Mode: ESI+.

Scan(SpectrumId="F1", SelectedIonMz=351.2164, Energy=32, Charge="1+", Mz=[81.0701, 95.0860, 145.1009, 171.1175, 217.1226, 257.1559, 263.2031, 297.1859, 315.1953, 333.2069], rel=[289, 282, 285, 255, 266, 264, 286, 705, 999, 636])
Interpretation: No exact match. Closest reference: Prostaglandin E2, CCCCCC(O)C=CC1C(O)CC(=O)C1CC=CCCCC(=O)O ([M+H-H2O]+ 335.2217), shifted by +15.9949 (+O). (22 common, 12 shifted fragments) Ion formula C20H31O5+. The link is tentative. It comes off at 9.8 min.
Peak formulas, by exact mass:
- 333.2069 C20H29O4+
- 315.1953 C20H27O3+
- 297.1859 C20H25O2+
- 217.1226 C14H17O2+
- 171.1175 C13H15+
- 145.1009 C11H13+
- 95.0860 C7H11+
- 81.0701 C6H9+

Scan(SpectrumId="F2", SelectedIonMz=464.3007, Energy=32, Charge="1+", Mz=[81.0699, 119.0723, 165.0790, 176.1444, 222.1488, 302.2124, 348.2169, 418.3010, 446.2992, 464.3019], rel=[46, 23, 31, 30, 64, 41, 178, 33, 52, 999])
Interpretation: Composition C26H42NO6+; not identified further. Estimated probability 0.97. It comes off at 10.0 min.
Peak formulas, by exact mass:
- 464.3019 C26H42NO6+ precursor
- 348.2169 C20H30NO4+
- 302.2124 C19H28NO2+
- 222.1488 C13H20NO2+
- 176.1444 C12H18N+
- 165.0790 C9H11NO2+•
- 119.0723 C8H9N+•
- 81.0699 C6H9+

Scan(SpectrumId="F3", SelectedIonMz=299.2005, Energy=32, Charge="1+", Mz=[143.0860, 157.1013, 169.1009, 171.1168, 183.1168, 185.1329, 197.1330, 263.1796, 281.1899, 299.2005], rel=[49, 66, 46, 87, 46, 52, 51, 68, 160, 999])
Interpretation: Composition C20H27O2+; not identified further. Estimated probability 1.00. It comes off at 9.8 min.
Peak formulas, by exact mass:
- 299.2005 C20H27O2+ precursor
- 281.1899 C20H25O+
- 263.1796 C20H23+
- 197.1330 C15H17+
- 185.1329 C14H17+
- 183.1168 C14H15+
- 171.1168 C13H15+
- 169.1009 C13H13+
- 157.1013 C12H13+
- 143.0860 C11H11+

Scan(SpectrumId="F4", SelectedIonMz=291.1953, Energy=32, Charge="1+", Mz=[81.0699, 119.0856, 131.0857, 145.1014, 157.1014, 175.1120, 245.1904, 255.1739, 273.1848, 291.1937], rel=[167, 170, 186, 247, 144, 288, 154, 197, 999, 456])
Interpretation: Composition C18H27O3+; not identified further. Estimated probability 1.00. It comes off at 9.9 min.
Peak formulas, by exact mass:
- 291.1937 C18H27O3+ precursor
- 273.1848 C18H25O2+
- 255.1739 C18H23O+
- 245.1904 C17H25O+
- 175.1120 C12H15O+
- 157.1014 C12H13+
- 145.1014 C11H13+
- 131.0857 C10H11+
- 119.0856 C9H11+
- 81.0699 C6H9+

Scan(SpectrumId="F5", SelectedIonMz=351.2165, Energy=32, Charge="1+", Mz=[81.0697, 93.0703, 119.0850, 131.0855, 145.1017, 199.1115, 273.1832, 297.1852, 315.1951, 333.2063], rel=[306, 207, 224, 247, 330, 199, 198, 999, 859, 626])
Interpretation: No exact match. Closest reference: PGB1, CCCCCC(O)C=CC1=C(CCCCCCC(=O)O)C(=O)CC1 ([M+H]+ 337.2373), shifted by +13.9793 (+O -H2). 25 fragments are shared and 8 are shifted. That gives C20H30O5 ([M+H]+). The link is tentative. It comes off at 10.0 min.
Peak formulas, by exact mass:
- 333.2063 C20H29O4+
- 315.1951 C20H27O3+
- 297.1852 C20H25O2+
- 145.1017 C11H13+
- 131.0855 C10H11+
- 119.0850 C9H11+
- 93.0703 C7H9+
- 81.0697 C6H9+

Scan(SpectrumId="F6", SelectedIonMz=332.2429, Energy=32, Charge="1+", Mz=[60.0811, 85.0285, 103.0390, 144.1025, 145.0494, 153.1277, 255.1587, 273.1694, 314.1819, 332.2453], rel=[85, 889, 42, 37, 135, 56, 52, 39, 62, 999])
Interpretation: [M+H]+ of CAR 10:0;O, C17H33NO5 (rule-based lipid annotation). It comes off at 9.8 min.
Peak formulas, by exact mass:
- 332.2453 C17H34NO5+ precursor
- 273.1694 C14H25O5+
- 255.1587 C14H23O4+
- 153.1277 C10H17O+
- 145.0494 C6H9O4+
- 144.1025 C7H14NO2+
- 103.0390 C4H7O3+
- 85.0285 C4H5O2+
- 60.0811 C3H10N+

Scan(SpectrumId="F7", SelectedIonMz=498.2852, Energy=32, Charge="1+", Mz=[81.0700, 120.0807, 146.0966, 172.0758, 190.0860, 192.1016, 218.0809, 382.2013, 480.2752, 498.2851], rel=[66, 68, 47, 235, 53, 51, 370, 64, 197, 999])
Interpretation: Composition C29H40NO6+; not identified further. Estimated probability 0.98. It comes off at 9.9 min.
Peak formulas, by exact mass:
- 498.2851 C29H40NO6+ precursor
- 480.2752 C29H38NO5+
- 382.2013 C23H28NO4+
- 218.0809 C12H12NO3+
- 192.1016 C11H14NO2+
- 190.0860 C11H12NO2+
- 172.0758 C11H10NO+
- 146.0966 C10H12N+
- 120.0807 C8H10N+
- 81.0700 C6H9+

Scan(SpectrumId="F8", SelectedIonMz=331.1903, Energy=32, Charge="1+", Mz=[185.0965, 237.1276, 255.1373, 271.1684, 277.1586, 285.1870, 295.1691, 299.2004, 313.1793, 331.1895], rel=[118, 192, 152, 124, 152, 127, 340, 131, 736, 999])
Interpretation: Composition C20H27O4+; not identified further. Estimated probability 1.00. It comes off at 9.8 min.
Peak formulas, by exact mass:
- 331.1895 C20H27O4+ precursor
- 313.1793 C20H25O3+
- 295.1691 C20H23O2+
- 277.1586 C20H21O+
- 255.1373 C17H19O2+
- 237.1276 C17H17O+
- 185.0965 C13H13O+

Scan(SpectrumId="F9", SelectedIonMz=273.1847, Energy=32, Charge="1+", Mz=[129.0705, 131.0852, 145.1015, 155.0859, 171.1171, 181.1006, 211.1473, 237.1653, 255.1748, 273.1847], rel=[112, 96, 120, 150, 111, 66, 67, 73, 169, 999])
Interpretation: Composition C18H25O2+; not identified further. Estimated probability 1.00. It comes off at 9.8 min.
Peak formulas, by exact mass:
- 273.1847 C18H25O2+ precursor
- 255.1748 C18H23O+
- 211.1473 C16H19+
- 171.1171 C13H15+
- 155.0859 C12H11+
- 145.1015 C11H13+
- 131.0852 C10H11+
- 129.0705 C10H9+

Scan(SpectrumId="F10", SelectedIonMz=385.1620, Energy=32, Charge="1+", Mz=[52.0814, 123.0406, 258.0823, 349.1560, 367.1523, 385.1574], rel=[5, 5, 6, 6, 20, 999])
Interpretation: No confident match or formula. It comes off at 9.9 min.

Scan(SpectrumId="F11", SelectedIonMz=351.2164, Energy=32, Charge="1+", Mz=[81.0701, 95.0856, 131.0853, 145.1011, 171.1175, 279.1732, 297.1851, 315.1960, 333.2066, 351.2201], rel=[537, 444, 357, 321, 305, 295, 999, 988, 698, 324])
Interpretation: C20H31O5+; most likely C20H30O5 as [M+H]+. No structure assigned. Estimated probability 0.75. It comes off at 9.8 min.
Peak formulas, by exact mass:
- 351.2201 C20H31O5+ precursor
- 333.2066 C20H29O4+
- 315.1960 C20H27O3+
- 297.1851 C20H25O2+
- 171.1175 C13H15+
- 145.1011 C11H13+
- 131.0853 C10H11+
- 95.0856 C7H11+
- 81.0701 C6H9+

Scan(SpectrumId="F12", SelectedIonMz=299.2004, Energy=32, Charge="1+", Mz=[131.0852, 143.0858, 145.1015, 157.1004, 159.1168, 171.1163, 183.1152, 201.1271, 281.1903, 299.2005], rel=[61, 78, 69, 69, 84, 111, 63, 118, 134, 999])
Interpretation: Composition C20H27O2+; not identified further. Estimated probability 1.00. It comes off at 10.0 min.
Peak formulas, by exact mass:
- 299.2005 C20H27O2+ precursor
- 281.1903 C20H25O+
- 201.1271 C14H17O+
- 171.1163 C13H15+
- 159.1168 C12H15+
- 157.1004 C12H13+
- 145.1015 C11H13+
- 143.0858 C11H11+
- 131.0852 C10H11+
Ranked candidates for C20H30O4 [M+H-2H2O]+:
- Prostaglandin J2, CCCCCC(O)C=CC1C(=O)C=CC1CC=CCCCC(=O)O: 12%
- other: 88%

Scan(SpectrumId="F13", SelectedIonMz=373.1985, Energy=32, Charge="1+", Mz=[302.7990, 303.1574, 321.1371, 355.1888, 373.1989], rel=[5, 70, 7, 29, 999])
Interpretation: C20H30NaO5+; most likely C20H30O5 as [M+Na]+. No structure assigned. Estimated probability 0.91. It comes off at 9.8 min.
Peak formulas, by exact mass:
- 373.1989 C20H30NaO5+ precursor
- 355.1888 C20H28NaO4+
- 303.1574 C16H24NaO4+
Ranked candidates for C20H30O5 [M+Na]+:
- C=CC1(C)CC(=O)C2(O)C(C)(O1)C(O)C=C1C(C)(C)CCC(O)C12C: 21%
- C=CC1(C)CC(=O)C2(O)C(C)(CC(=O)C3C(C)(C)CCC(O)C32C)O1 (in silico): 4%
- other: 75%

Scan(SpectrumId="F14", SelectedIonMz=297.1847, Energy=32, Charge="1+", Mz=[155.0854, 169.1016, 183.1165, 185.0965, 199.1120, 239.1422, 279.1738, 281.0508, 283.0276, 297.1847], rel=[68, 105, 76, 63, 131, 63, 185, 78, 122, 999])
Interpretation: Composition C20H25O2+; not identified further. Estimated probability 1.00. It comes off at 9.9 min.
Peak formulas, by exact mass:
- 297.1847 C20H25O2+ precursor
- 279.1738 C20H23O+
- 199.1120 C14H15O+
- 185.0965 C13H13O+
- 183.1165 C14H15+
- 169.1016 C13H13+
- 155.0854 C12H11+

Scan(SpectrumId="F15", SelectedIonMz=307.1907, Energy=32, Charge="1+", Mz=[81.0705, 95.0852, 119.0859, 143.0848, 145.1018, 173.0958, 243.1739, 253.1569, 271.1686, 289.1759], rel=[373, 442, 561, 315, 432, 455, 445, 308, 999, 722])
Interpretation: Composition C18H27O4+; not identified further. Estimated probability 0.99. It comes off at 9.8 min.
Peak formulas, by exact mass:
- 271.1686 C18H23O2+
- 243.1739 C17H23O+
- 173.0958 C12H13O+
- 145.1018 C11H13+
- 143.0848 C11H11+
- 119.0859 C9H11+
- 95.0852 C7H11+
- 81.0705 C6H9+
Ranked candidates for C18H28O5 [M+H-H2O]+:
- CCC(O)C=CC1C(O)CC(=O)C1CC=CCCCCC(=O)O: 14%
- other: 86%

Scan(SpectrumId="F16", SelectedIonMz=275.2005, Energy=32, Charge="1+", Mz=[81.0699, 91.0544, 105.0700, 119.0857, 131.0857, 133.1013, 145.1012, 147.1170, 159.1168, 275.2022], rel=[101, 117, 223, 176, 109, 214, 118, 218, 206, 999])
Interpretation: Composition C18H27O2+; not identified further. Likely class: Fatty Acyls. Estimated probability 1.00. It comes off at 9.9 min.
Peak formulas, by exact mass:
- 275.2022 C18H27O2+ precursor
- 159.1168 C12H15+
- 147.1170 C11H15+
- 145.1012 C11H13+
- 133.1013 C10H13+
- 131.0857 C10H11+
- 119.0857 C9H11+
- 105.0700 C8H9+
- 91.0544 C7H7+
- 81.0699 C6H9+

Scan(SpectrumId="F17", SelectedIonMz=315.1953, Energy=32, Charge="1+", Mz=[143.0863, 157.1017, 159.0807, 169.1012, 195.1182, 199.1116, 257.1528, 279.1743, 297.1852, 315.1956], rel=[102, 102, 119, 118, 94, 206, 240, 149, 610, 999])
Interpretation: Composition C20H27O3+; not identified further. Estimated probability 1.00. It comes off at 9.9 min.
Peak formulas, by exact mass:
- 315.1956 C20H27O3+ precursor
- 297.1852 C20H25O2+
- 279.1743 C20H23O+
- 199.1116 C14H15O+
- 169.1012 C13H13+
- 159.0807 C11H11O+
- 157.1017 C12H13+
- 143.0863 C11H11+

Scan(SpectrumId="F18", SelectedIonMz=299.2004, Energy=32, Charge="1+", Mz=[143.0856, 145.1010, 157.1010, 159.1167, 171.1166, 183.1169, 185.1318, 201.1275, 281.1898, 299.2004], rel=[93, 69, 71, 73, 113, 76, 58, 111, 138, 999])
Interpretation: Composition C20H27O2+; not identified further. Estimated probability 1.00. It comes off at 9.9 min.
Peak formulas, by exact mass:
- 299.2004 C20H27O2+ precursor
- 281.1898 C20H25O+
- 201.1275 C14H17O+
- 185.1318 C14H17+
- 183.1169 C14H15+
- 171.1166 C13H15+
- 159.1167 C12H15+
- 157.1010 C12H13+
- 145.1010 C11H13+
- 143.0856 C11H11+

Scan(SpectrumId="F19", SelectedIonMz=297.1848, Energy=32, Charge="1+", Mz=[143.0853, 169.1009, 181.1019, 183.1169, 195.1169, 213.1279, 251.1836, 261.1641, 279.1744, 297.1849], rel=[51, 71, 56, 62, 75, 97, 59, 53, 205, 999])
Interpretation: Composition C20H25O2+; not identified further. Estimated probability 1.00. It comes off at 9.8 min.
Peak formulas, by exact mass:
- 297.1849 C20H25O2+ precursor
- 279.1744 C20H23O+
- 261.1641 C20H21+
- 213.1279 C15H17O+
- 195.1169 C15H15+
- 183.1169 C14H15+
- 181.1019 C14H13+
- 169.1009 C13H13+
- 143.0853 C11H11+

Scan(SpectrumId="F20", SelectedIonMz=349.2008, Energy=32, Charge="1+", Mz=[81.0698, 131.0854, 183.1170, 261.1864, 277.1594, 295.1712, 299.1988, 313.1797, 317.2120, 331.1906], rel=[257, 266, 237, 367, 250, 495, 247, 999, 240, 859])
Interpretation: Composition C20H29O5+; not identified further. Estimated probability 1.00. It comes off at 9.8 min.
Peak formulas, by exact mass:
- 331.1906 C20H27O4+
- 313.1797 C20H25O3+
- 277.1594 C20H21O+
- 183.1170 C14H15+
- 131.0854 C10H11+
- 81.0698 C6H9+

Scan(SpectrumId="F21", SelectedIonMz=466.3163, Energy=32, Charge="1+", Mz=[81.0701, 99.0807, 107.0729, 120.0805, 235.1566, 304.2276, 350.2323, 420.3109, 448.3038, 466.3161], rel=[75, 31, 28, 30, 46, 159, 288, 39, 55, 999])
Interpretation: Composition C26H44NO6+; not identified further. Estimated probability 0.90. It comes off at 9.9 min.
Peak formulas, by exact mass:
- 466.3161 C26H44NO6+ precursor
- 420.3109 C25H42NO4+
- 350.2323 C20H32NO4+
- 304.2276 C19H30NO2+
- 235.1566 C14H21NO2+•
- 120.0805 C8H10N+
- 99.0807 C6H11O+
- 81.0701 C6H9+

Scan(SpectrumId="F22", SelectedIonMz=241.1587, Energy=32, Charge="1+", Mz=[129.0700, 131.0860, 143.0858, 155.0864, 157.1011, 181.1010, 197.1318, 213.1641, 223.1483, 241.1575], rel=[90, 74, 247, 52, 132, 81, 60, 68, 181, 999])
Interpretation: Composition C17H21O+; not identified further. Estimated probability 0.99. It comes off at 10.0 min.
Peak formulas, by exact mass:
- 241.1575 C17H21O+ precursor
- 223.1483 C17H19+
- 213.1641 C16H21+
- 197.1318 C15H17+
- 181.1010 C14H13+
- 157.1011 C12H13+
- 155.0864 C12H11+
- 143.0858 C11H11+
- 131.0860 C10H11+
- 129.0700 C10H9+

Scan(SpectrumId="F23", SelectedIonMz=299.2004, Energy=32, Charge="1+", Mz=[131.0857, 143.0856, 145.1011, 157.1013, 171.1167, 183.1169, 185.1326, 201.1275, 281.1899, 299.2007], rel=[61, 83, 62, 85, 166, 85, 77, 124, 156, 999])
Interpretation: Composition C20H27O2+; not identified further. Estimated probability 1.00. It comes off at 9.8 min.
Peak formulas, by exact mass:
- 299.2007 C20H27O2+ precursor
- 281.1899 C20H25O+
- 201.1275 C14H17O+
- 185.1326 C14H17+
- 183.1169 C14H15+
- 171.1167 C13H15+
- 157.1013 C12H13+
- 145.1011 C11H13+
- 143.0856 C11H11+
- 131.0857 C10H11+

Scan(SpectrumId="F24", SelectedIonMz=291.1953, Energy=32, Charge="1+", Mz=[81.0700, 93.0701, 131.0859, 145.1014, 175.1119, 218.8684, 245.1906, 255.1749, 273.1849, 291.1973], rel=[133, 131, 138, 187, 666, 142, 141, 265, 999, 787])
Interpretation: Composition C18H27O3+; not identified further. Estimated probability 1.00. It comes off at 9.9 min.
Peak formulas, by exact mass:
- 291.1973 C18H27O3+ precursor
- 273.1849 C18H25O2+
- 255.1749 C18H23O+
- 245.1906 C17H25O+
- 175.1119 C12H15O+
- 145.1014 C11H13+
- 131.0859 C10H11+
- 93.0701 C7H9+
- 81.0700 C6H9+

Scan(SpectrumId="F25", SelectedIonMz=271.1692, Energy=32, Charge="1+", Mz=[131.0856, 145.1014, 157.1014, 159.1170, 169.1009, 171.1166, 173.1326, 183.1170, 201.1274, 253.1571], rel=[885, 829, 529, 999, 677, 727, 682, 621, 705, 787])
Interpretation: Composition C18H23O2+; not identified further. Estimated probability 0.99. It comes off at 9.9 min.
Peak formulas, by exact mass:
- 201.1274 C14H17O+
- 183.1170 C14H15+
- 173.1326 C13H17+
- 171.1166 C13H15+
- 169.1009 C13H13+
- 159.1170 C12H15+
- 157.1014 C12H13+
- 145.1014 C11H13+
- 131.0856 C10H11+

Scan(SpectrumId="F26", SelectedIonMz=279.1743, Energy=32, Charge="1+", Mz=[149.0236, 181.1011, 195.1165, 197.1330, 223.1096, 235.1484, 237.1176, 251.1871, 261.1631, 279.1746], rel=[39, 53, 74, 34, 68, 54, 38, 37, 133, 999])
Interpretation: Composition C20H23O+; not identified further. Another ion of the same compound would help confirm this. Estimated probability 0.98. It comes off at 9.8 min.
Peak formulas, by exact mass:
- 279.1746 C20H23O+ precursor
- 261.1631 C20H21+
- 235.1484 C18H19+
- 197.1330 C15H17+
- 195.1165 C15H15+
- 181.1011 C14H13+

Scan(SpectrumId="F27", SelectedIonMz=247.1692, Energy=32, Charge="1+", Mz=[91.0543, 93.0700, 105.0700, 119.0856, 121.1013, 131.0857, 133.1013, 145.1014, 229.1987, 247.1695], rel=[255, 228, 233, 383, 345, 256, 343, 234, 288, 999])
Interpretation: Composition C16H23O2+; not identified further. Estimated probability 1.00. It comes off at 10.0 min.
Peak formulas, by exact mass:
- 247.1695 C16H23O2+ precursor
- 145.1014 C11H13+
- 133.1013 C10H13+
- 131.0857 C10H11+
- 121.1013 C9H13+
- 119.0856 C9H11+
- 105.0700 C8H9+
- 93.0700 C7H9+
- 91.0543 C7H7+

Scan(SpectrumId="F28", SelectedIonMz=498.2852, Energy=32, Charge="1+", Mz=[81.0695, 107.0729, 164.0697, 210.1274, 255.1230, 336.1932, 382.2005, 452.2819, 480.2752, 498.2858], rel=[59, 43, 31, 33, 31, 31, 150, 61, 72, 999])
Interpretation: Composition C29H40NO6+; not identified further. Estimated probability 0.98. It comes off at 9.8 min.
Peak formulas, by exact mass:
- 498.2858 C29H40NO6+ precursor
- 480.2752 C29H38NO5+
- 382.2005 C23H28NO4+
- 336.1932 C19H28O5+•
- 255.1230 C13H19O5+
- 210.1274 C15H16N+
- 164.0697 C9H10NO2+
- 107.0729 C7H9N+•
- 81.0695 C6H9+

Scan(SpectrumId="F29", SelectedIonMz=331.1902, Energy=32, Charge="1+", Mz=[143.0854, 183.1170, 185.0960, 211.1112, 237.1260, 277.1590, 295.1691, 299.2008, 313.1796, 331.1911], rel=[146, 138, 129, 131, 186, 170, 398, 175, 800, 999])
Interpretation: Composition C20H27O4+; not identified further. Estimated probability 1.00. It comes off at 9.9 min.
Peak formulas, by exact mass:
- 331.1911 C20H27O4+ precursor
- 313.1796 C20H25O3+
- 295.1691 C20H23O2+
- 277.1590 C20H21O+
- 211.1112 C15H15O+
- 185.0960 C13H13O+
- 183.1170 C14H15+
- 143.0854 C11H11+

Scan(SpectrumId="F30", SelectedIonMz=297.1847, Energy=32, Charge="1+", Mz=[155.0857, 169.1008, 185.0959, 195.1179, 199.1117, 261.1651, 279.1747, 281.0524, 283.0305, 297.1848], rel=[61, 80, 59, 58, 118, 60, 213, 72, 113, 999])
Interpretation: Composition C20H25O2+; not identified further. Estimated probability 1.00. It comes off at 9.8 min.
Peak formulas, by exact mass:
- 297.1848 C20H25O2+ precursor
- 279.1747 C20H23O+
- 199.1117 C14H15O+
- 195.1179 C15H15+
- 185.0959 C13H13O+
- 169.1008 C13H13+
- 155.0857 C12H11+

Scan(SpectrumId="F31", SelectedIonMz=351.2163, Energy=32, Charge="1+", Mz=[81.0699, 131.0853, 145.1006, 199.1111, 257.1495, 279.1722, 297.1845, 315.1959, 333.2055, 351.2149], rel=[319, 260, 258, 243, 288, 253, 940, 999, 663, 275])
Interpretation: Composition C20H31O5+; not identified further. Estimated probability 1.00. It comes off at 9.9 min.
Peak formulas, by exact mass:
- 351.2149 C20H31O5+ precursor
- 333.2055 C20H29O4+
- 315.1959 C20H27O3+
- 297.1845 C20H25O2+
- 145.1006 C11H13+
- 131.0853 C10H11+
- 81.0699 C6H9+

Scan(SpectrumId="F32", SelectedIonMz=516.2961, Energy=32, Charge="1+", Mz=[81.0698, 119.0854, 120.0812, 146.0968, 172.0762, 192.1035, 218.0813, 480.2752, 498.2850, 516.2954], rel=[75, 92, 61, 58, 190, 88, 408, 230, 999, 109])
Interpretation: Composition C29H42NO7+; not identified further. Estimated probability 0.90. It comes off at 9.9 min.
Peak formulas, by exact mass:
- 516.2954 C29H42NO7+ precursor
- 498.2850 C29H40NO6+
- 480.2752 C29H38NO5+
- 218.0813 C12H12NO3+
- 172.0762 C11H10NO+
- 146.0968 C10H12N+
- 120.0812 C8H10N+
- 119.0854 C9H11+
- 81.0698 C6H9+

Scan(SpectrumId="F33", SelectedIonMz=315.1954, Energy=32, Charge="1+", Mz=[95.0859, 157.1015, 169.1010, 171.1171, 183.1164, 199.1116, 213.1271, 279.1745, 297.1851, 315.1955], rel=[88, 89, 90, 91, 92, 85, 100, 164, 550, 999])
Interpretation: Composition C20H27O3+; not identified further. Estimated probability 1.00. It comes off at 9.8 min.
Peak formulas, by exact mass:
- 315.1955 C20H27O3+ precursor
- 297.1851 C20H25O2+
- 279.1745 C20H23O+
- 213.1271 C15H17O+
- 199.1116 C14H15O+
- 183.1164 C14H15+
- 171.1171 C13H15+
- 169.1010 C13H13+
- 157.1015 C12H13+
- 95.0859 C7H11+

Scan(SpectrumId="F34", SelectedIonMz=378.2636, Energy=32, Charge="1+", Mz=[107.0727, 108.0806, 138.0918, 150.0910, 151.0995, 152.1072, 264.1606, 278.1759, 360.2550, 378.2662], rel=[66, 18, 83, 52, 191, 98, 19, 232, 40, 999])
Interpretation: Composition C22H36NO4+; not identified further. Estimated probability 0.98. It comes off at 9.9 min.
Peak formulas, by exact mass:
- 378.2662 C22H36NO4+ precursor
- 278.1759 C16H24NO3+
- 264.1606 C15H22NO3+
- 152.1072 C9H14NO+
- 151.0995 C9H13NO+•
- 150.0910 C9H12NO+
- 138.0918 C8H12NO+
- 108.0806 C7H10N+
- 107.0727 C7H9N+•

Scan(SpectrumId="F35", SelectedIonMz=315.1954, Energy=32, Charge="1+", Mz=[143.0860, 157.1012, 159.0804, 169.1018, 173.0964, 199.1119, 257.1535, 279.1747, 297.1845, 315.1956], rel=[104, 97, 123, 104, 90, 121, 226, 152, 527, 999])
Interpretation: Composition C20H27O3+; not identified further. Estimated probability 1.00. It comes off at 9.8 min.
Peak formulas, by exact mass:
- 315.1956 C20H27O3+ precursor
- 297.1845 C20H25O2+
- 279.1747 C20H23O+
- 257.1535 C17H21O2+
- 199.1119 C14H15O+
- 173.0964 C12H13O+
- 169.1018 C13H13+
- 159.0804 C11H11O+
- 157.1012 C12H13+
- 143.0860 C11H11+

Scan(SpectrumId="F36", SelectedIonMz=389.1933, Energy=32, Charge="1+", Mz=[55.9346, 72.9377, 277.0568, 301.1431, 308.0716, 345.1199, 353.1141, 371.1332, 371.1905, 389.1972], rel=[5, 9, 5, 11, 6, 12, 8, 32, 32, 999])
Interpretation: Unknown. It comes off at 10.0 min.

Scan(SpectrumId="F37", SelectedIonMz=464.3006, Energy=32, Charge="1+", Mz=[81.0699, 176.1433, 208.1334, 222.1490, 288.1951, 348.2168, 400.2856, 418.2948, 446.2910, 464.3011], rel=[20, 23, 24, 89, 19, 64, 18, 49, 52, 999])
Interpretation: Composition C26H42NO6+; not identified further. Estimated probability 0.99. It comes off at 9.9 min.
Peak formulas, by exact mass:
- 464.3011 C26H42NO6+ precursor
- 446.2910 C26H40NO5+
- 418.2948 C25H40NO4+
- 400.2856 C25H38NO3+
- 348.2168 C20H30NO4+
- 288.1951 C18H26NO2+
- 222.1490 C13H20NO2+
- 208.1334 C12H18NO2+
- 176.1433 C12H18N+
- 81.0699 C6H9+

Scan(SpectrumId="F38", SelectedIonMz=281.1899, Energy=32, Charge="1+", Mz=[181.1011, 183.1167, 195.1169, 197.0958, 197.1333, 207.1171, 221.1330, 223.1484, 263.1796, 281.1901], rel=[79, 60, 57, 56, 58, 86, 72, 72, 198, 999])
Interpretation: Composition C20H25O+; not identified further. Estimated probability 0.99. It comes off at 9.8 min.
Peak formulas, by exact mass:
- 281.1901 C20H25O+ precursor
- 263.1796 C20H23+
- 223.1484 C17H19+
- 221.1330 C17H17+
- 207.1171 C16H15+
- 197.1333 C15H17+
- 197.0958 C14H13O+
- 195.1169 C15H15+
- 183.1167 C14H15+
- 181.1011 C14H13+

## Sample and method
Acquired on: Thermo Q Exactive HF-X Orbitrap
Study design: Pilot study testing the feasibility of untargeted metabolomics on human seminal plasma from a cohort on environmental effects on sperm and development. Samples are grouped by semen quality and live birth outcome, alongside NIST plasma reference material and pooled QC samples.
Sample metadata: run type: pooled QC; chromatography: Reversed phase; Acquity UPLC HSS T3 C18 (100 x 2.1mm, 1.8um); material: Seminal plasma
Data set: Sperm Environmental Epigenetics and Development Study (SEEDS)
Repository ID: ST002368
